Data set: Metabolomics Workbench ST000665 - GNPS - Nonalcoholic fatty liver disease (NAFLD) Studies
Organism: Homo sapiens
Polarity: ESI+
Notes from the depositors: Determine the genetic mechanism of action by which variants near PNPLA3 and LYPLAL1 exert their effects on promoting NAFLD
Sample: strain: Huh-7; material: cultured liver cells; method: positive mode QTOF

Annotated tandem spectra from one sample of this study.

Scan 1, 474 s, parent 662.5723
339.2902 <999> C21H39O3+
627.5328 <991> C41H71O4+ (H2O + NH3 lost)
645.5429 <732> C41H73O5+ (NH3 lost)
363.2902 <725> C23H39O3+
662.5686 <540> C41H76NO5+ (precursor)
311.2590 <314> C19H35O3+
391.3211 <224> C25H43O3+
289.2534 <182> C20H33O+
365.3057 <120> C23H41O3+
337.2749 <116> C21H37O3+
271.2428 <104> C20H31+
317.2849 <53> C22H37O+
644.5950 <43>
313.2749 <43> C19H37O3+
Result: [M+NH4]+ of DG 18:1_20:3, C41H72O5 (rule-based lipid annotation).

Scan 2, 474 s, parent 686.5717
339.2904 <999> C21H39O3+
686.5694 <410> C43H76NO5+ (precursor)
669.5444 <206> C43H73O5+ (NH3 lost)
387.2900 <155> C25H39O3+
651.5332 <143> C43H71O4+ (H2O + NH3 lost)
313.2536 <118> C22H33O+
295.2425 <57> C22H31+
Result: diacylglycerol; DG 18:1_22:5; C43H72O5; [M+NH4]+.

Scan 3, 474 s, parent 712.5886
339.2896 <999> C21H39O3+
712.5863 <912> C45H78NO5+ (precursor)
695.5605 <519> C45H75O5+ (NH3 lost)
413.3060 <314> C27H41O3+
677.5488 <186> C45H73O4+ (H2O + NH3 lost)
321.2585 <70> C24H33+
Result: Lipid: DG 18:1_24:6 (C45H74O5, [M+NH4]+).

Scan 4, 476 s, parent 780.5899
780.5881 <999> C45H83NO7P+ (precursor)
361.2746 <367> C23H37O3+
420.3248 <259>
639.5721 <149> C43H75O3+
484.2828 <34> C25H43NO6P+
335.3279 <20>
762.5692 <20>
322.3508 <19>
203.1792 <16> C15H23+
269.2263 <16> C20H29+
Result: Ion C45H83NO7P+, likely [M+H]+ of C45H82NO7P; structure open. Likely class: Glycerophospholipids. Confidence 1.00.

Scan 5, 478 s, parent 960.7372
960.7333 <999> C53H102NO13+ (precursor)
942.7195 <988> C53H100NO12+ (H2O lost)
618.6169 <857> C41H80NO2+
636.6266 <176> C41H82NO3+
600.6102 <103> C41H78NO+
264.2691 <97> C18H34N+
250.2528 <67> C17H32N+
Result: Ion C53H102NO13+, likely [M+H]+ of C53H101NO13; structure open. Likely class: Sphingolipids. Confidence 1.00.

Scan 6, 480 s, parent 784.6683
766.6536 <999> C46H88NO7+ (H2O lost)
604.6019 <456> C40H78NO2+
184.0746 <251>
264.2696 <174> C18H34N+
586.5886 <124>
236.2379 <74> C16H30N+
622.6109 <72> C40H80NO3+
Result: Ion C46H90NO8+, likely [M+H]+ of C46H89NO8; structure open. Likely class: Sphingolipids. Confidence 1.00.

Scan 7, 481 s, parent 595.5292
577.5210 <999> C37H69O4+ (H2O lost)
313.2747 <739> C19H37O3+
339.2909 <632> C21H39O3+
595.5301 <526> C37H71O5+ (precursor)
577.5701 <287>
264.2688 <93>
265.2707 <92>
236.2369 <49>
239.2385 <43> C16H31O+
341.3060 <43> C21H41O3+
265.2525 <43> C18H33O+
559.5667 <41>
Result: The ion is C37H71O5+. Likely class: Glycerolipids. Confidence 1.00.

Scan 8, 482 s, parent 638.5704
603.5317 <999> C39H71O4+ (H2O + NH3 lost)
339.2893 <965> C21H39O3+
621.5442 <172> C39H73O5+ (NH3 lost)
638.5693 <134> C39H76NO5+ (precursor)
265.2536 <97> C18H33O+
367.3213 <47> C23H43O3+
247.2428 <45> C18H31+
311.2596 <43> C19H35O3+
Result: DG 18:1_18:1, C39H72O5, [M+NH4]+; diacylglycerol by its class-specific fragments.

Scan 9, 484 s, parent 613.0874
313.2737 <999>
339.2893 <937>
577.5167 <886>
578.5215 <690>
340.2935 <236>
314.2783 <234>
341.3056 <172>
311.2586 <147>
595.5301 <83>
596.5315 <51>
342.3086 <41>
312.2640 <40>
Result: No confident match or formula.

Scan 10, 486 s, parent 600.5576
565.5187 <999> C36H69O4+ (H2O + NH3 lost)
327.2903 <584> C20H39O3+
313.2746 <572> C19H37O3+
600.5586 <186> C36H74NO5+ (precursor)
583.5325 <58> C36H71O5+ (NH3 lost)
341.3058 <50> C21H41O3+
299.2578 <47> C18H35O3+
Result: Level 3: DG 16:0_17:0 | C36H70O5 | [M+NH4]+.

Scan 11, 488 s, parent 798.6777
780.6682 <999> C47H90NO7+ (H2O lost)
618.6164 <498> C41H80NO2+
264.2681 <224> C18H34N+
184.0731 <145> C9H12O4+•
657.5798 <144>
600.6058 <133> C41H78NO+
636.6251 <70>
278.2832 <51> C19H36N+
Result: Ion C47H92NO8+, likely [M+H]+ of C47H91NO8; structure open. Likely class: Sphingolipids. Confidence 0.99.

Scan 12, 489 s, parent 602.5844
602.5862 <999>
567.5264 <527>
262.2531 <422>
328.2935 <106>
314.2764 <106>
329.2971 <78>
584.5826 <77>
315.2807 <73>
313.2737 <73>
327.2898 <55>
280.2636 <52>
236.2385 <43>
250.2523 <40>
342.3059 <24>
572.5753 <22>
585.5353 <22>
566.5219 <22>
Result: Not annotated.

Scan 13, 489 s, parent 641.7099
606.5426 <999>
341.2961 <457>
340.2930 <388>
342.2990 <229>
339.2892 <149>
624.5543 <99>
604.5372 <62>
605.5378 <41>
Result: Unknown.

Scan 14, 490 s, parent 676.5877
339.2896 <999> C21H39O3+
641.5496 <724> C42H73O4+ (H2O + NH3 lost)
676.5859 <692> C42H78NO5+ (precursor)
377.3051 <662> C24H41O3+
659.5598 <625> C42H75O5+ (NH3 lost)
303.2683 <167> C21H35O+
285.2577 <103> C21H33+
325.2739 <62> C20H37O3+
391.3203 <49> C25H43O3+
Result: Head-group and chain ions give diacylglycerol: DG 18:1_21:3, C42H74O5, [M+NH4]+.

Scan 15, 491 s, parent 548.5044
419.3532 <999> C27H47O3+
475.4160 <949> C31H55O3+ (C4H11N lost)
149.0606 <627> C9H9O2+
548.5034 <534> C35H66NO3+ (precursor)
167.0713 <322> C9H11O3+
107.0504 <244>
531.4785 <173> C35H63O3+ (NH3 lost)
163.1120 <113> C11H15O+
205.1230 <62> C13H17O2+
219.1754 <53> C15H23O+
Result: The ion is C35H66NO3+. Likely class: Fatty Acyls. Confidence 1.00.

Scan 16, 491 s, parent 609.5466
591.5353 <999> C38H71O4+ (H2O lost)
327.2904 <628> C20H39O3+
339.2890 <536> C21H39O3+
609.5443 <532> C38H73O5+ (precursor)
591.5808 <264>
592.5626 <75>
279.2877 <67>
278.2811 <58>
313.2720 <44>
573.5814 <42>
Result: Ion C38H73O5+, likely [M+H]+ of C38H72O5; structure open. Likely class: Glycerolipids. Confidence 0.99.

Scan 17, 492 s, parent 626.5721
591.5320 <999> C38H71O4+ (H2O + NH3 lost)
327.2895 <832> C20H39O3+
339.2895 <819> C21H39O3+
626.5691 <160> C38H76NO5+ (precursor)
609.5449 <111> C38H73O5+ (NH3 lost)
313.2748 <68> C19H37O3+
353.3053 <61> C22H41O3+
Result: Fragments are those of a diacylglycerol. Mass fits DG 17:0_18:1, C38H72O5, as [M+NH4]+.

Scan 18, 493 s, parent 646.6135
628.6013 <999> C42H78NO2+ (H2O lost)
262.2537 <538> C18H32N+
646.6115 <258> C42H80NO3+ (precursor)
610.5909 <162> C42H76NO+ (2 H2O lost)
280.2642 <101> C18H34NO+
250.2528 <57> C17H32N+
264.2686 <47> C18H34N+
Result: Ion C42H80NO3+, likely [M+H]+ of C42H79NO3; structure open. Likely class: Sphingolipids. Confidence 0.99.

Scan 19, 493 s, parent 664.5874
629.5469 <999>
339.2888 <833> C21H39O3+
365.3042 <743> C23H41O3+
647.5585 <292> C41H75O5+ (NH3 lost)
664.5836 <170> C41H78NO5+ (precursor)
367.3204 <82> C23H43O3+
291.2691 <79> C20H35O+
337.2739 <63> C21H37O3+
273.2584 <45> C20H33+
265.2534 <42> C18H33O+
393.3363 <40> C25H45O3+
Result: Fragments are those of a diacylglycerol. Mass fits DG 18:1_20:2, C41H74O5, as [M+NH4]+.

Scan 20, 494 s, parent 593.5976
593.5961 <999> C38H77N2O2+ (precursor)
309.3276 <849> C20H41N2+
310.3115 <827> C20H40NO+
327.3381 <771> C20H43N2O+
575.5887 <96> C38H75N2O+ (H2O lost)
591.6995 <60>
338.3439 <47> C22H44NO+
282.2801 <39> C18H36NO+
Result: The ion is C38H77N2O2+. Likely class: Fatty Acyls. Confidence 1.00.

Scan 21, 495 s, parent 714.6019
714.6037 <999> C45H80NO5+ (precursor)
339.2908 <698> C21H39O3+
697.5776 <662> C45H77O5+ (NH3 lost)
679.5667 <298> C45H75O4+ (H2O + NH3 lost)
415.3216 <251> C27H43O3+
341.2864 <135> C24H37O+
323.2750 <67> C24H35+
632.5320 <52>
391.3196 <38> C25H43O3+
393.3370 <38> C25H45O3+
243.2119 <31> C18H27+
257.2275 <29> C19H29+
Result: Level 3: DG 18:1_24:5 | C45H76O5 | [M+NH4]+.

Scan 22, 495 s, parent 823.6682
823.6650 <999> C46H93N2NaO6P+ (precursor)
764.5931 <248> C43H84NNaO6P+ (C3H9N lost)
640.6027 <139>
Result: Lipid SM 41:1;O2 (C46H93N2O6P, [M+Na]+); chains and positions are not fixed. Confidence 0.95.
